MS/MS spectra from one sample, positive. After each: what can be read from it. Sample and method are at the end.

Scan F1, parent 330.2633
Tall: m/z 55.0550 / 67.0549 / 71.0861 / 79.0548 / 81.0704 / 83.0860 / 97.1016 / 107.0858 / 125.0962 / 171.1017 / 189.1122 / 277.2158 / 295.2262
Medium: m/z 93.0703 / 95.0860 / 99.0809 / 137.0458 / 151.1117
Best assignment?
Ion C18H36NO4+, likely [M+NH4]+ of C18H32O4; structure open. Class: Fatty Acyls. Estimated probability 0.97. It comes off at 2.7 min.
Annotated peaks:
55.0550 C4H7+
67.0549 C5H7+
71.0861 C5H11+
79.0548 C6H7+
81.0704 C6H9+
83.0860 C6H11+
93.0703 C7H9+
95.0860 C7H11+
97.1016 C7H13+
99.0809 C6H11O+
107.0858 C8H11+
125.0962 C8H13O+
151.1117 C10H15O+
171.1017 C9H15O3+
189.1122 C9H17O4+
277.2158 C18H29O2+
295.2262 C18H31O3+

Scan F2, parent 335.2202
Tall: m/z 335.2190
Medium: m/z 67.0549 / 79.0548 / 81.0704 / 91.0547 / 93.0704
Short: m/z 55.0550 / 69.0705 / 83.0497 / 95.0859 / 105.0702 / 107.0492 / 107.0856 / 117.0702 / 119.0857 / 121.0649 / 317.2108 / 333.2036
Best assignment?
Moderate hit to 14-deoxyandrographolide, C=C1CCC2C(C)(CO)C(O)CCC2(C)C1CCC1=CCOC1=O; C20H30O4 as [M+H]+. The formula is firmer than the structure. The spectrum does not separate it from 7-hydroxy-1,4a-dimethyl-9-oxo-7-propan-2-yl-2,3,4,4b,5,6,10,10a-octahydrophenanthrene-1-carboxylic acid (CC(C)C1(O)C=C2C(=O)CC3C(C)(C(=O)O)CCCC3(C)C2CC1). Compound class: Lipids and lipid-like molecules / Prenol lipids. It comes off at 2.7 min.
Annotated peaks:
55.0550 C4H7+
67.0549 C5H7+
69.0705 C5H9+
79.0548 C6H7+
81.0704 C6H9+
83.0497 C5H7O+
91.0547 C7H7+
93.0704 C7H9+
95.0859 C7H11+
105.0702 C8H9+
107.0492 C7H7O+
107.0856 C8H11+
117.0702 C9H9+
119.0857 C9H11+
121.0649 C8H9O+
335.2190 C20H31O4+ (precursor)

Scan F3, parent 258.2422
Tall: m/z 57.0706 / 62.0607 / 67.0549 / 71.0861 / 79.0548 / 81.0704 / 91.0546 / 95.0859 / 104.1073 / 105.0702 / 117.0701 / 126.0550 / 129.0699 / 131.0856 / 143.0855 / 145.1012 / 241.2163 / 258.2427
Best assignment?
NAE 13:0, C15H31NO2, [M+H]+; N-acylethanolamine by its class-specific fragments. It comes off at 2.7 min.
Annotated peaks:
57.0706 C4H9+
62.0607 C2H8NO+
67.0549 C5H7+
71.0861 C5H11+
79.0548 C6H7+
81.0704 C6H9+
91.0546 C7H7+
95.0859 C7H11+
105.0702 C8H9+
241.2163 C15H29O2+
258.2427 C15H32NO2+ (precursor)

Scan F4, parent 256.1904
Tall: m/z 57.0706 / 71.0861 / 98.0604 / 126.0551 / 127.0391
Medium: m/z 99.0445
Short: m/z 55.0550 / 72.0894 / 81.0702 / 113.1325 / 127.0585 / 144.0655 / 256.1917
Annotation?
Ion formula C14H26NO3+; adduct and structure open. Estimated probability 1.00. It comes off at 2.7 min.
Annotated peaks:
55.0550 C4H7+
57.0706 C4H9+
71.0861 C5H11+
81.0702 C6H9+
98.0604 C5H8NO+
99.0445 C5H7O2+
113.1325 C8H17+
126.0551 C6H8NO2+
127.0391 C6H7O3+
144.0655 C6H10NO3+
256.1917 C14H26NO3+ (precursor)

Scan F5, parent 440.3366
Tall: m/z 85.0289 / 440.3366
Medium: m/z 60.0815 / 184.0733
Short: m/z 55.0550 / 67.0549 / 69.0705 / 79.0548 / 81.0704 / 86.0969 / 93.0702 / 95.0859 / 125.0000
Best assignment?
Level 3: CAR 18:2;O | C25H45NO5 | [M+H]+. It comes off at 2.7 min.
Annotated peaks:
55.0550 C4H7+
60.0815 C3H10N+
67.0549 C5H7+
69.0705 C5H9+
79.0548 C6H7+
81.0704 C6H9+
85.0289 C4H5O2+
86.0969 C5H12N+
93.0702 C7H9+
95.0859 C7H11+
184.0733 C9H12O4+•
440.3366 C25H46NO5+ (precursor)

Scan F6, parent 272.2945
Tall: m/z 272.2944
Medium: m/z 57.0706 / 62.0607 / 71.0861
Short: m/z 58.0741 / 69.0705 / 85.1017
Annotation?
Ion C17H38NO+, likely [M+H]+ of C17H37NO; structure open. Estimated probability 0.99. It comes off at 2.8 min.
Annotated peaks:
57.0706 C4H9+
62.0607 C2H8NO+
69.0705 C5H9+
71.0861 C5H11+
85.1017 C6H13+
272.2944 C17H38NO+ (precursor)

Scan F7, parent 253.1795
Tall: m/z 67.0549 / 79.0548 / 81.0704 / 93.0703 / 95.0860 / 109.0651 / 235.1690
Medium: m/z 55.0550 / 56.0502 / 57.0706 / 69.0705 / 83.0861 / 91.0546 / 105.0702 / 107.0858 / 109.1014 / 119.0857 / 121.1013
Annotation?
Ion formula C15H25O3+; adduct and structure open. Estimated probability 1.00. It comes off at 2.8 min.
Annotated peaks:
55.0550 C4H7+
57.0706 C4H9+
67.0549 C5H7+
69.0705 C5H9+
79.0548 C6H7+
81.0704 C6H9+
83.0861 C6H11+
91.0546 C7H7+
93.0703 C7H9+
95.0860 C7H11+
105.0702 C8H9+
107.0858 C8H11+
109.0651 C7H9O+
109.1014 C8H13+
119.0857 C9H11+
121.1013 C9H13+
235.1690 C15H23O2+

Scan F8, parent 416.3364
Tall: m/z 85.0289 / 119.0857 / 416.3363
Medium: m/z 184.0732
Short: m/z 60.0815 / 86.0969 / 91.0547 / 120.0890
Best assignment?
Fragments are those of a acylcarnitine. Mass fits CAR 16:0;O, C23H45NO5, as [M+H]+. It comes off at 2.8 min.
Annotated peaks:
60.0815 C3H10N+
85.0289 C4H5O2+
86.0969 C5H12N+
91.0547 C7H7+
119.0857 C9H11+
184.0732 C9H12O4+•
416.3363 C23H46NO5+ (precursor)

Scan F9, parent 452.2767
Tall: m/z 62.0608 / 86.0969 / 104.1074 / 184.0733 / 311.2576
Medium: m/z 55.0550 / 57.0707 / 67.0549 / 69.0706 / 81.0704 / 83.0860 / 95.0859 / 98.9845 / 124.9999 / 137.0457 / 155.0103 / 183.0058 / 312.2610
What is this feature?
Ion formula C21H43NO7P+; adduct and structure open. Class: Glycerophospholipids. Estimated probability 0.99. It comes off at 2.8 min.
Annotated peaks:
55.0550 C4H7+
57.0707 C4H9+
62.0608 C2H8NO+
67.0549 C5H7+
69.0706 C5H9+
81.0704 C6H9+
83.0860 C6H11+
86.0969 C5H12N+
95.0859 C7H11+
98.9845 H4O4P+
104.1074 C5H14NO+
124.9999 C2H6O4P+
155.0103 C3H8O5P+
183.0058 C4H8O6P+
184.0733 C5H15NO4P+
311.2576 C19H35O3+

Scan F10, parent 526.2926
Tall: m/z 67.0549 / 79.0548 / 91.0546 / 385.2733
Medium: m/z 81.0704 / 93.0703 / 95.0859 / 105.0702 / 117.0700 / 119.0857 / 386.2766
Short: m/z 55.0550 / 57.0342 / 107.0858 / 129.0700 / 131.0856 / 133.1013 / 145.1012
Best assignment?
lysophosphatidylethanolamine; LPE 22:6; C27H44NO7P; [M+H]+. Double-bond position and branching are not determined. It comes off at 2.8 min.
Annotated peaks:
55.0550 C4H7+
57.0342 C3H5O+
67.0549 C5H7+
79.0548 C6H7+
81.0704 C6H9+
91.0546 C7H7+
93.0703 C7H9+
95.0859 C7H11+
105.0702 C8H9+
107.0858 C8H11+
117.0700 C9H9+
119.0857 C9H11+
129.0700 C10H9+
131.0856 C10H11+
133.1013 C10H13+
145.1012 C11H13+

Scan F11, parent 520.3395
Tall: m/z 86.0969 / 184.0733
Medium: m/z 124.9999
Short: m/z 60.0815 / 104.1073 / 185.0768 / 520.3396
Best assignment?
Lipid: LPC 18:2 (C26H50NO7P, [M+H]+). It comes off at 2.8 min.
Annotated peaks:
60.0815 C3H10N+
86.0969 C5H12N+
104.1073 C5H14NO+
124.9999 C2H6O4P+
184.0733 C5H15NO4P+
520.3396 C26H51NO7P+ (precursor)

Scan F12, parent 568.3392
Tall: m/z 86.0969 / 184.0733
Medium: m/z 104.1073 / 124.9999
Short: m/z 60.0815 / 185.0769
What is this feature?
lysophosphatidylcholine; LPC 22:6; C30H50NO7P; [M+H]+. Double-bond position and branching are not determined. It comes off at 2.8 min.
Annotated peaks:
60.0815 C3H10N+
86.0969 C5H12N+
104.1073 C5H14NO+
124.9999 C2H6O4P+
184.0733 C5H15NO4P+

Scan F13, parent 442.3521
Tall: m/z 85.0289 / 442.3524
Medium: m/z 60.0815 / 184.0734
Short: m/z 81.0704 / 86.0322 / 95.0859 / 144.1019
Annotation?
CAR 18:1;O, C25H47NO5, [M+H]+; acylcarnitine by its class-specific fragments. The places of the oxygens and of any double bond are not determined. It comes off at 2.8 min.
Annotated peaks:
60.0815 C3H10N+
81.0704 C6H9+
85.0289 C4H5O2+
95.0859 C7H11+
144.1019 C7H14NO2+
184.0734 C9H12O4+•
442.3524 C25H48NO5+ (precursor)

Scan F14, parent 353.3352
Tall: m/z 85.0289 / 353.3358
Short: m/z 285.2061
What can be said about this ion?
Not annotated. It comes off at 2.8 min.

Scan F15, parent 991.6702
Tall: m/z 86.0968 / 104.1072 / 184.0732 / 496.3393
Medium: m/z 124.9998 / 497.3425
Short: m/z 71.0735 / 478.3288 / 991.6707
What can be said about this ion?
Ion formula C48H101N2O14P2+; adduct and structure open. Class: Glycerophospholipids. Estimated probability 0.98. It comes off at 2.8 min.
Annotated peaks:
86.0968 C5H12N+
104.1072 C5H14NO+
124.9998 C2H6O4P+
184.0732 C5H15NO4P+
478.3288 C24H49NO6P+
991.6707 C48H101N2O14P2+ (precursor)

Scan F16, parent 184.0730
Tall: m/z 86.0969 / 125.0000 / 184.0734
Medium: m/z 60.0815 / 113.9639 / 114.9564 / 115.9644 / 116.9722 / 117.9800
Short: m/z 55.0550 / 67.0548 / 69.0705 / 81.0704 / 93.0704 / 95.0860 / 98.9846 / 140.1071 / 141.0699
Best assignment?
Ion formula C5H15NO4P+; adduct and structure open. May be an in-source fragment. Estimated probability 1.00. It comes off at 2.9 min.
Annotated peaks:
55.0550 C4H7+
60.0815 C3H10N+
67.0548 C5H7+
69.0705 C5H9+
86.0969 C5H12N+
98.9846 H4O4P+
125.0000 C2H6O4P+
184.0734 C5H15NO4P+ (precursor)

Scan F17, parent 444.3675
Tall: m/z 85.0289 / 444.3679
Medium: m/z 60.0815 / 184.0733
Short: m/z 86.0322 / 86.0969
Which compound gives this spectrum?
CAR 18:0;O, C25H49NO5, [M+H]+; acylcarnitine by its class-specific fragments. It comes off at 2.9 min.
Annotated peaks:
60.0815 C3H10N+
85.0289 C4H5O2+
86.0969 C5H12N+
184.0733 C9H12O4+•
444.3679 C25H50NO5+ (precursor)

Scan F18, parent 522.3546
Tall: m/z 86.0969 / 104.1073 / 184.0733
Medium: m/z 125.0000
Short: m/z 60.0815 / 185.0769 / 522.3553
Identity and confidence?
Level 3: LPC 18:1 | C26H52NO7P | [M+H]+. The chain is known only by its carbons and double bonds. It comes off at 2.9 min.
Annotated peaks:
60.0815 C3H10N+
86.0969 C5H12N+
104.1073 C5H14NO+
125.0000 C2H6O4P+
184.0733 C5H15NO4P+
522.3553 C26H53NO7P+ (precursor)

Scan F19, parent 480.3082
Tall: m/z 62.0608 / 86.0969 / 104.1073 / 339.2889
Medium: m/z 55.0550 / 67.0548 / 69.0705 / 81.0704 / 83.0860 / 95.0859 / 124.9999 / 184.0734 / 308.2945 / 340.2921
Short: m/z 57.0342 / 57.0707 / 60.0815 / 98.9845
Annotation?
Ion formula C23H47NO7P+; adduct and structure open. Class: Glycerophospholipids. Estimated probability 1.00. It comes off at 2.9 min.
Annotated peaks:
55.0550 C4H7+
57.0342 C3H5O+
57.0707 C4H9+
60.0815 C3H10N+
62.0608 C2H8NO+
67.0548 C5H7+
69.0705 C5H9+
81.0704 C6H9+
83.0860 C6H11+
86.0969 C5H12N+
95.0859 C7H11+
98.9845 H4O4P+
104.1073 C5H14NO+
124.9999 C2H6O4P+
184.0734 C5H15NO4P+
308.2945 C20H38NO+
339.2889 C21H39O3+

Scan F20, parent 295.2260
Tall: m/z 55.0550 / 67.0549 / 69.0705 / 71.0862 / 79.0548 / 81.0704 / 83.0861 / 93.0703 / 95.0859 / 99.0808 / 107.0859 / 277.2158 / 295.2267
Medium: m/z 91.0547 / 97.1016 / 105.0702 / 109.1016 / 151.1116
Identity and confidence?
Ion formula C18H31O3+; adduct and structure open. Estimated probability 1.00. It comes off at 2.9 min.
Annotated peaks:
55.0550 C4H7+
67.0549 C5H7+
69.0705 C5H9+
71.0862 C5H11+
79.0548 C6H7+
81.0704 C6H9+
83.0861 C6H11+
91.0547 C7H7+
93.0703 C7H9+
95.0859 C7H11+
97.1016 C7H13+
99.0808 C6H11O+
105.0702 C8H9+
107.0859 C8H11+
109.1016 C8H13+
151.1116 C10H15O+
277.2158 C18H29O2+
295.2267 C18H31O3+ (precursor)

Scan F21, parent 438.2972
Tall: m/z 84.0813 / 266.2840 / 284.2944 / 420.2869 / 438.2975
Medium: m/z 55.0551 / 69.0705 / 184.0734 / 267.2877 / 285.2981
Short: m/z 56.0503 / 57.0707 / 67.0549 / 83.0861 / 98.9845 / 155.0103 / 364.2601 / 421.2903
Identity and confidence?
[M+H]+ of C21H44NO6P. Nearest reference: LPE O-16:1; the fit is partial. The chain is known only by its carbons and double bonds. Belongs to ether lysophosphatidylethanolamine. It comes off at 2.9 min.
Annotated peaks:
83.0861 C6H11+
84.0813 C5H10N+
98.9845 H4O4P+
155.0103 C3H8O5P+
266.2840 C18H36N+
284.2944 C18H38NO+
420.2869 C21H43NO5P+
438.2975 C21H45NO6P+ (precursor)

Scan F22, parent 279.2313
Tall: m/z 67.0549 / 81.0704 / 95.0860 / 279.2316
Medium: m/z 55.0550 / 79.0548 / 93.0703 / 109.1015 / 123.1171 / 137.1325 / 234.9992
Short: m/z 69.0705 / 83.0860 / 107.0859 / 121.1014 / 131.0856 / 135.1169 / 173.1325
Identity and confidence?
Ion formula C18H31O2+; adduct and structure open. Class: Fatty Acyls. Estimated probability 1.00. It comes off at 2.9 min.
Annotated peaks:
55.0550 C4H7+
67.0549 C5H7+
69.0705 C5H9+
79.0548 C6H7+
81.0704 C6H9+
83.0860 C6H11+
93.0703 C7H9+
95.0860 C7H11+
107.0859 C8H11+
109.1015 C8H13+
121.1014 C9H13+
123.1171 C9H15+
131.0856 C10H11+
135.1169 C10H15+
137.1325 C10H17+
279.2316 C18H31O2+ (precursor)

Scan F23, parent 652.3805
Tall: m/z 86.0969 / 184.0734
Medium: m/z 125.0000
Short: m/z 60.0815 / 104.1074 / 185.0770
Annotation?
Best ion formula, uncertain: C31H59NO11P+. It comes off at 2.9 min.
Annotated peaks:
60.0815 C3H10N+
86.0969 C5H12N+
104.1074 C5H14NO+
125.0000 C2H6O4P+
184.0734 C5H15NO4P+

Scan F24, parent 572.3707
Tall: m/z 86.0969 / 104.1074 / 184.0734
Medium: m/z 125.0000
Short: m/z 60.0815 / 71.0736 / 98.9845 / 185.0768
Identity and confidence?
LPC 22:4, C30H54NO7P, [M+H]+; lysophosphatidylcholine by its class-specific fragments. Double-bond position and branching are not determined. It comes off at 2.9 min.
Annotated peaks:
60.0815 C3H10N+
86.0969 C5H12N+
98.9845 H4O4P+
104.1074 C5H14NO+
125.0000 C2H6O4P+
184.0734 C5H15NO4P+

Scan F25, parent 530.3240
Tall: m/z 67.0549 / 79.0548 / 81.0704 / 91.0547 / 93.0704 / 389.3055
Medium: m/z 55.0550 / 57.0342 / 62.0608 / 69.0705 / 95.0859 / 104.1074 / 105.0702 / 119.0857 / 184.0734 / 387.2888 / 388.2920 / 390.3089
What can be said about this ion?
Ion formula C27H49NO7P+; adduct and structure open. Class: Glycerophospholipids. Estimated probability 1.00. It comes off at 2.9 min.
Annotated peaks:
55.0550 C4H7+
57.0342 C3H5O+
62.0608 C2H8NO+
67.0549 C5H7+
69.0705 C5H9+
79.0548 C6H7+
81.0704 C6H9+
91.0547 C7H7+
93.0704 C7H9+
95.0859 C7H11+
104.1074 C5H14NO+
105.0702 C8H9+
119.0857 C9H11+
184.0734 C5H15NO4P+
387.2888 C25H39O3+
389.3055 C25H41O3+

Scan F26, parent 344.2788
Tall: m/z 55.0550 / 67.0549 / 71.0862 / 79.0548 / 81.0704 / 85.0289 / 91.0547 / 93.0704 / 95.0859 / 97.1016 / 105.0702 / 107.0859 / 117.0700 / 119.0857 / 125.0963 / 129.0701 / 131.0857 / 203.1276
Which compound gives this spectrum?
Best ion formula, uncertain: C19H38NO4+. Estimated probability 0.68. It comes off at 2.9 min.
Annotated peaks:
55.0550 C4H7+
67.0549 C5H7+
71.0862 C5H11+
79.0548 C6H7+
81.0704 C6H9+
85.0289 C4H5O2+
91.0547 C7H7+
93.0704 C7H9+
95.0859 C7H11+
97.1016 C7H13+
105.0702 C8H9+
107.0859 C8H11+
117.0700 C9H9+
119.0857 C9H11+
125.0963 C8H13O+
129.0701 C10H9+
131.0857 C10H11+
203.1276 C10H19O4+

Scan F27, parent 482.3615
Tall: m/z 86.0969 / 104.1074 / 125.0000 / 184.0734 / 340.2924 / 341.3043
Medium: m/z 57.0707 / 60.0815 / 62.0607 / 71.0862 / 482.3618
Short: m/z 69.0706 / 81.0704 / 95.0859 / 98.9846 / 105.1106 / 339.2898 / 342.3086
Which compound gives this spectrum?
C24H52NO6P, [M+H]+: LPC O-16:0 or an isomer (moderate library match). Belongs to ether lysophosphatidylcholine. It comes off at 2.9 min.
Annotated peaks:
57.0707 C4H9+
60.0815 C3H10N+
71.0862 C5H11+
86.0969 C5H12N+
104.1074 C5H14NO+
125.0000 C2H6O4P+
184.0734 C5H15NO4P+
482.3618 C24H53NO6P+ (precursor)

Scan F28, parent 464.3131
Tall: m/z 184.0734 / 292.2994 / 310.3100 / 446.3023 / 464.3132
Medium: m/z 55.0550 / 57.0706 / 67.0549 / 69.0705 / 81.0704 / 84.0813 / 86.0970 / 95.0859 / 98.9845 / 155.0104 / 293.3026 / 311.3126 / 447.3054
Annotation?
[M+H]+ of LPE O-18:2, C23H46NO6P. Estimated probability 0.94. It comes off at 2.9 min.
Annotated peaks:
55.0550 C4H7+
57.0706 C4H9+
67.0549 C5H7+
69.0705 C5H9+
81.0704 C6H9+
84.0813 C5H10N+
86.0970 C5H12N+
95.0859 C7H11+
98.9845 H4O4P+
155.0104 C3H8O5P+
184.0734 C5H15NO4P+
292.2994 C20H38N+
310.3100 C20H40NO+
446.3023 C23H45NO5P+
464.3132 C23H47NO6P+ (precursor)

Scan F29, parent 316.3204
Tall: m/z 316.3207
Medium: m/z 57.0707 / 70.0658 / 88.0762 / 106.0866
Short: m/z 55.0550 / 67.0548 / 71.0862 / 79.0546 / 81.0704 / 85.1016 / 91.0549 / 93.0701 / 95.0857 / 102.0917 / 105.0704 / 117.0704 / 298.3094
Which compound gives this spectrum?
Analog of 2,2'-(Tetradecylimino)diethanol (CCCCCCCCCCCCCCN(CCO)CCO); mass difference +14.0157, +CH2. That gives C19H41NO2 ([M+H]+). The scaffold is a hypothesis. It comes off at 2.9 min.
Annotated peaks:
55.0550 C4H7+
57.0707 C4H9+
70.0658 C4H8N+
71.0862 C5H11+
85.1016 C6H13+
88.0762 C4H10NO+
102.0917 C5H12NO+
106.0866 C4H12NO2+
316.3207 C19H42NO2+ (precursor)

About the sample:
Species: Mus musculus
Acquired on: Q Exactive
Sample metadata: material: heart slices; latitude and longitude as deposited: 35.19 N, 97.44 W; extract: aqueous only, no organic extraction; method: C8 column, positive mode, Q Exactive
Title: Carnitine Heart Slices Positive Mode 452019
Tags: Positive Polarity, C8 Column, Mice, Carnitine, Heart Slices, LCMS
